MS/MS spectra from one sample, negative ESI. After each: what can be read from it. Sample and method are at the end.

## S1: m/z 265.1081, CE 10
- abundant: 265.1079 [C14H17O5- (precursor)]
- less abundant: 117.0920 [C6H13O2- (C8H4O3 lost)] 121.0294 [C7H5O2- (C7H12O3 lost)]
- low abundance: 112.9852 115.0763 [C6H11O2- (C8H6O3 lost)] 118.0951 221.1181 [C13H17O3- (CO2 lost)]
Result: C14H17O5-; most likely C14H18O5 as [M-H]-. No structure assigned. Class: Benzene and substituted derivatives. (p = 0.97).

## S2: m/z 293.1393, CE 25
- abundant: 121.0293 [C7H5O2- (C9H16O3 lost)] 145.1232 [C8H17O2- (C8H4O3 lost)]
- low abundance: 122.0326 143.1075 [C8H15O2- (C8H6O3 lost)] 146.1265 293.1392 [C16H21O5- (precursor)]
Result: C16H21O5-; most likely C16H22O5 as [M-H]-. No structure assigned. Class: Benzene and substituted derivatives. (p = 0.99).
Chance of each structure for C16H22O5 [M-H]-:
- Mono(2-ethyl-5-hydroxyhexyl)phthalate, CCC(CCC(C)O)COC(=O)c1ccccc1C(=O)O 30%
- none of these 70%

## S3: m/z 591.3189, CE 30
- abundant: 257.1659 [C16H21N2O-] 289.1558 [C16H21N2O3-]
- less abundant: 120.0818 [C8H10N-] 124.0767 [C7H10NO-] 258.1694 422.2447 [C25H32N3O3- (C8H11NO3 lost)] 466.2344 [C26H32N3O5- (C7H11NO lost)]
- low abundance: 134.0974 164.0716 168.0430 245.1660 253.1710 [C17H21N2-] 255.1503 [C16H19N2O-] 255.1868 256.1538 287.1401 290.1592 297.1608 [C18H21N2O2-] 378.2550 [C24H32N3O-] 423.2482 467.2377 591.3172 [C33H43N4O6- (precursor)]
Result: C33H43N4O6-; most likely C33H44N4O6 as [M-H]-. No structure assigned. Class: Tetrapyrroles and derivatives. (p = 0.96).
Chance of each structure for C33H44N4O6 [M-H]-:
- Urobilinogen, CCC1=C(C)C(Cc2[nH]c(Cc3[nH]c(CC4NC(=O)C(C)=C4CC)c(C)c3CCC(=O)O)c(CCC(=O)O)c2C)NC1=O 43%
- CCC1=C(C)C(Cc2[nH]c(Cc3[nH]c(CC4NC(=O)C(CC)=C4C)c(C)c3CCC(=O)O)c(CCC(=O)O)c2C)NC1=O 6%
- none of these 51%

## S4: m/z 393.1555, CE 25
- abundant: 393.1554 [C20H25O8- (precursor)]
- less abundant: 219.1026 [C13H15O3- (C7H10O5 lost)] 261.1133 [C15H17O4- (C5H8O4 lost)] 349.1653 [C19H25O6- (CO2 lost)]
- low abundance: 99.0453 [C5H7O2-] 181.0506 [C9H9O4-] 220.1059 221.1183 [C13H17O3- (C7H8O5 lost)] 237.1132 249.1132 [C14H17O4- (C6H8O4 lost)] 253.1082 [C13H17O5- (C7H8O3 lost)] 262.1166 263.0925 [C14H15O5- (C6H10O3 lost)] 267.1233 [C14H19O5- (C6H6O3 lost)] 281.1031 [C14H17O6- (C6H8O2 lost)] 293.1030 [C15H17O6- (C5H8O2 lost)] 294.1107 301.1445 [C18H21O4- (C2H4O4 lost)] 331.1549 [C19H23O5- (CH2O3 lost)] 345.1343 [C19H21O6- (CH4O2 lost)] 350.1690 375.1446 [C20H23O7- (H2O lost)]
Result: C20H25O8-; most likely C20H26O8 as [M-H]-. No structure assigned. (p = 0.99).

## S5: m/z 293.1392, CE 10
- abundant: 145.1231 [C8H17O2- (C8H4O3 lost)] 293.1391 [C16H21O5- (precursor)]
- low abundance: 121.0293 [C7H5O2- (C9H16O3 lost)] 143.1075 [C8H15O2- (C8H6O3 lost)] 146.1265
Result: C16H21O5-; most likely C16H22O5 as [M-H]-. No structure assigned. Class: Benzene and substituted derivatives. (p = 0.99).
Chance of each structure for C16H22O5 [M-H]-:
- Mono(2-ethyl-5-hydroxyhexyl)phthalate, CCC(CCC(C)O)COC(=O)c1ccccc1C(=O)O 30%
- none of these 70%

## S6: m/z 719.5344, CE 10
- abundant: 659.5123 [C36H72N2O6P- (C2H4O2 lost)] 719.5333 [C38H76N2O8P- (precursor)]
- less abundant: 311.2216 [C18H31O4-] 660.5150
- low abundance: 245.0477 293.1387 311.1684 329.2328 [C18H33O5-] 349.2010 351.2164 [C20H31O5-] 352.2206 371.1832 389.1936 407.2795
Result: Lipid SM 32:1;O2 (C37H75N2O6P, [M+HCOO]-); chains and positions are not fixed. (p = 0.91).

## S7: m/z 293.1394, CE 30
- abundant: 121.0293 [C7H5O2- (C9H16O3 lost)]
- less abundant: 145.1232 [C8H17O2- (C8H4O3 lost)]
- low abundance: 122.0327 143.1076 [C8H15O2- (C8H6O3 lost)]
Result: C16H21O5-; most likely C16H22O5 as [M-H]-. No structure assigned. Class: Benzene and substituted derivatives. (p = 0.99).
Chance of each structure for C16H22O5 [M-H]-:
- Mono(2-ethyl-5-hydroxyhexyl)phthalate, CCC(CCC(C)O)COC(=O)c1ccccc1C(=O)O 30%
- none of these 70%

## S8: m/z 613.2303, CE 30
- abundant: 313.1195 [C17H17N2O4-]
- less abundant: 188.0722 [C11H10NO2-] 255.1142 [C15H15N2O2-] 285.1244 [C16H17N2O3-] 299.1042 [C16H15N2O4-] 314.1229
- low abundance: 215.0825 227.0830 227.1188 239.1194 [C15H15N2O-] 241.1349 253.0987 [C15H13N2O2-] 253.1351 [C16H17N2O-] 267.1142 [C16H15N2O2-] 271.1090 [C15H15N2O3-] 281.1292 [C17H17N2O2-] 283.1094 315.0989 [C16H15N2O5-] 380.1624 436.2889 513.2141 551.2290
Result: C33H33N4O8-; most likely C33H34N4O8 as [M-H]-. No structure assigned. (p = 0.94).

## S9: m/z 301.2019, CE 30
- abundant: 59.0135 [C2H3O2-] 241.1807 [C14H25O3- (C2H4O2 lost)] 259.1911 [C14H27O4- (C2H2O lost)]
- less abundant: 238.1891 242.1840 301.2019 [C16H29O5- (precursor)]
- low abundance: 78.9586 79.9568 80.9646 96.9594 105.0190 [C3H5O4- (C13H24O lost)] 155.1072 171.1022 171.1385 220.1786 223.1701 [C14H23O2- (C2H6O3 lost)] 239.2021 [C15H27O2- (CH2O3 lost)] 254.1840 255.1965 257.1540 282.1799 283.1907
Result: Ion formula C16H29O5-; adduct and structure open. (p = 1.00).

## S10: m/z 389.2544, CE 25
- abundant: 329.2331 [C18H33O5- (C2H4O2 lost)]
- less abundant: 330.2365 347.2437 [C18H35O6- (C2H2O lost)]
- low abundance: 59.0140
Result: Ion formula C20H37O7-; adduct and structure open. (p = 0.99).

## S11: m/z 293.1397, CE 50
- abundant: 121.0292 [C7H5O2- (C9H16O3 lost)]
- less abundant: 78.9587
- low abundance: 57.9752 75.0234 79.9570 89.0241 [C3H5O3-] 96.9597 99.0812 [C6H11O- (C10H10O4 lost)] 113.0969 122.0326 143.1075 [C8H15O2- (C8H6O3 lost)]
Result: Ion formula C16H21O5-; adduct and structure open. (p = 0.99).

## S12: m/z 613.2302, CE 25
- abundant: 313.1195 [C17H17N2O4-]
- less abundant: 285.1250 [C16H17N2O3-] 299.1036 [C16H15N2O4-] 314.1232
- low abundance: 188.0718 253.1348 255.1146 267.1139 271.1088 281.1295 283.1088 311.1037 315.0990 [C16H15N2O5-] 327.0989 513.2141 541.2083 [C30H29N4O6- (C3H4O2 lost)] 551.2290 569.2413 613.2301 [C33H33N4O8- (precursor)]
Result: C33H33N4O8-; most likely C33H34N4O8 as [M-H]-. No structure assigned. (p = 0.96).

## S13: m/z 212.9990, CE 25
- abundant: 68.9957 [CF3- (C3H3F3O3 lost)] 166.9934 [C3HF6O- (CH2O2 lost)]
- less abundant: 168.9890 169.1230
- low abundance: 151.1122 197.9912
Result: Ion formula C4H3F6O3-; adduct and structure open. (p = 0.98).

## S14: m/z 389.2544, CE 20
- abundant: 329.2330 [C18H33O5- (C2H4O2 lost)]
- less abundant: 330.2365 389.2523 [C20H37O7- (precursor)]
- low abundance: 347.2437 [C18H35O6- (C2H2O lost)]
Result: Ion formula C20H37O7-; adduct and structure open. (p = 0.99).

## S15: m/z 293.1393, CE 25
- abundant: 121.0293 [C7H5O2- (C9H16O3 lost)] 145.1232 [C8H17O2- (C8H4O3 lost)]
- less abundant: 143.1077 [C8H15O2- (C8H6O3 lost)]
- low abundance: 57.0344 122.0327 127.1127 146.1266 293.1394 [C16H21O5- (precursor)]
Result: Ion formula C16H21O5-; adduct and structure open. Class: Benzene and substituted derivatives. (p = 1.00).

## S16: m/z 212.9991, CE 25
- abundant: 68.9953 [CF3- (C3H3F3O3 lost)] 166.9933 [C3HF6O- (CH2O2 lost)] 168.9891
- less abundant: 167.1438 169.1227 197.9911
- low abundance: 59.0132 [C2H3O2- (C2F6O lost)] 74.0241 80.0498 169.1593 197.0711 198.0795
Result: Ion formula C4H3F6O3-; adduct and structure open. (p = 0.98).

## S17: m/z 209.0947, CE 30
- abundant: 78.9591 [O3P- (C8H18O lost)] 153.0322 [C4H10O4P- (C4H8 lost)] 209.0947 [C8H18O4P- (precursor)]
Result: C8H18O4P-; most likely C8H19O4P as [M-H]-. No structure assigned. Class: Organic phosphoric acids and derivatives. (p = 0.99).
Chance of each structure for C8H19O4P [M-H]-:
- ditert-butyl hydrogen phosphate, CC(C)(C)OP(=O)(O)OC(C)(C)C 18%
- Di-n-butyl phosphate, CCCCOP(=O)(O)OCCCC 18%
- none of these 64%

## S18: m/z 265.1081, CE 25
- abundant: 115.0763 [C6H11O2- (C8H6O3 lost)] 121.0293 [C7H5O2- (C7H12O3 lost)]
- less abundant: 117.0920 [C6H13O2- (C8H4O3 lost)]
- low abundance: 85.0657 116.0796 122.0326 221.1178 265.1080 [C14H17O5- (precursor)]
Result: C14H17O5-; most likely C14H18O5 as [M-H]-. No structure assigned. Class: Benzene and substituted derivatives. (p = 0.99).

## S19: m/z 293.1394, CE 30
- abundant: 121.0294 [C7H5O2- (C9H16O3 lost)]
- less abundant: 145.1233 [C8H17O2- (C8H4O3 lost)]
- low abundance: 122.0328 143.1077 [C8H15O2- (C8H6O3 lost)]
Result: Ion formula C16H21O5-; adduct and structure open. Class: Benzene and substituted derivatives. (p = 1.00).

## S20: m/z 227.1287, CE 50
- abundant: 73.0292 [C3H5O2- (C9H14O2 lost)] 98.0006 [C4H2O3-•]
- less abundant: 59.0135 [C2H3O2- (C10H16O2 lost)] 183.1386 [C11H19O2- (CO2 lost)]
- low abundance: 56.9800 57.9753 66.0344 71.0133 [C3H3O2- (C9H16O2 lost)] 79.9568 96.9596 98.9553 99.0081 [C4H3O3- (C8H16O lost)] 126.9045 147.0444 165.1278 [C11H17O- (CH2O3 lost)] 167.0494
Result: C12H19O4-; most likely C12H20O4 as [M-H]-. No structure assigned. Class: Fatty Acyls. (p = 0.98).

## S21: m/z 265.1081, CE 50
- abundant: 85.0657 [C5H9O- (C9H8O4 lost)] 115.0762 [C6H11O2- (C8H6O3 lost)] 121.0293 [C7H5O2- (C7H12O3 lost)]
- less abundant: 113.0606 [C6H9O2- (C8H8O3 lost)]
- low abundance: 58.0058 59.0137 [C2H3O2-] 83.0498 97.0655 [C6H9O- (C8H8O4 lost)] 116.0795 122.0325
Result: C14H17O5-; most likely C14H18O5 as [M-H]-. No structure assigned. Class: Benzene and substituted derivatives. (p = 0.96).

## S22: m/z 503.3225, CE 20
- abundant: 503.3220 [C26H47O9- (precursor)]
- low abundance: 113.0246 [C5H5O3-] 175.0248 [C6H7O6-] 279.2329 [C18H31O2-] 305.2487 [C20H33O2- (C6H14O7 lost)]
Result: Ion formula C26H47O9-; adduct and structure open. (p = 0.92).
Chance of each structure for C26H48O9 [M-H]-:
- CC(C)(C)OC(=O)CCCCCCCCCCCCCCCOC1OC(C(=O)O)C(O)C(O)C1O 18%
- none of these 82%

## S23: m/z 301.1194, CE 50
- abundant: 59.0139 [C2H3O2-] 122.0611 [C7H8NO- (C9H9NO3 lost)] 136.0768 [C8H10NO- (C8H7NO3 lost)] 186.0924 [C12H12NO- (C4H5NO3 lost)] 198.0923 [C13H12NO- (C3H5NO3 lost)] 227.0825 [C13H11N2O2- (C3H6O2 lost)] 241.0982 [C14H13N2O2- (C2H4O2 lost)] 242.1060 [C14H14N2O2-•]
- less abundant: 108.0455 [C6H6NO- (C10H11NO3 lost)] 120.0455 [C7H6NO- (C9H11NO3 lost)] 121.0533 [C7H7NO-•] 134.0611 [C8H8NO- (C8H9NO3 lost)] 146.0611 [C9H8NO- (C7H9NO3 lost)] 171.1179 [C13H15- (C3H2N2O4 lost)] 184.0768 [C12H10NO- (C4H7NO3 lost)] 199.1005 [C13H13NO-•] 213.0669 [C12H9N2O2- (C4H8O2 lost)] 214.0749 [C12H10N2O2-•] 214.1236 [C14H16NO- (C2HNO3 lost)] 225.0669 [C13H9N2O2- (C3H8O2 lost)] 226.0748 [C13H10N2O2-•] 229.0982 [C13H13N2O2- (C3H4O2 lost)]
Result: Ion formula probably C16H17N2O4-. (p = 0.79).

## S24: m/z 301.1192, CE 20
- abundant: 257.1293 [C15H17N2O2- (CO2 lost)]
- less abundant: 214.1235 [C14H16NO- (C2HNO3 lost)] 241.0981 [C14H13N2O2- (C2H4O2 lost)] 258.1328 301.1192 [C16H17N2O4- (precursor)]
- low abundance: 122.0610 136.0766 229.0981 [C13H13N2O2- (C3H4O2 lost)] 230.1183 242.1057
Result: Ion formula C16H17N2O4-; adduct and structure open. (p = 0.99).

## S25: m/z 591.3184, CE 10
- abundant: 591.3167 [C33H43N4O6- (precursor)]
- low abundance: 257.1653 [C16H21N2O-] 289.1548 [C16H21N2O3-] 466.2338 [C26H32N3O5- (C7H11NO lost)] 467.2367
Result: C33H43N4O6-; most likely C33H44N4O6 as [M-H]-. No structure assigned. Class: Tetrapyrroles and derivatives. (p = 0.94).
Chance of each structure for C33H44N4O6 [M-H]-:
- Urobilinogen, CCC1=C(C)C(Cc2[nH]c(Cc3[nH]c(CC4NC(=O)C(C)=C4CC)c(C)c3CCC(=O)O)c(CCC(=O)O)c2C)NC1=O 45%
- none of these 55%

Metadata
Study organism: Homo sapiens
Dataset: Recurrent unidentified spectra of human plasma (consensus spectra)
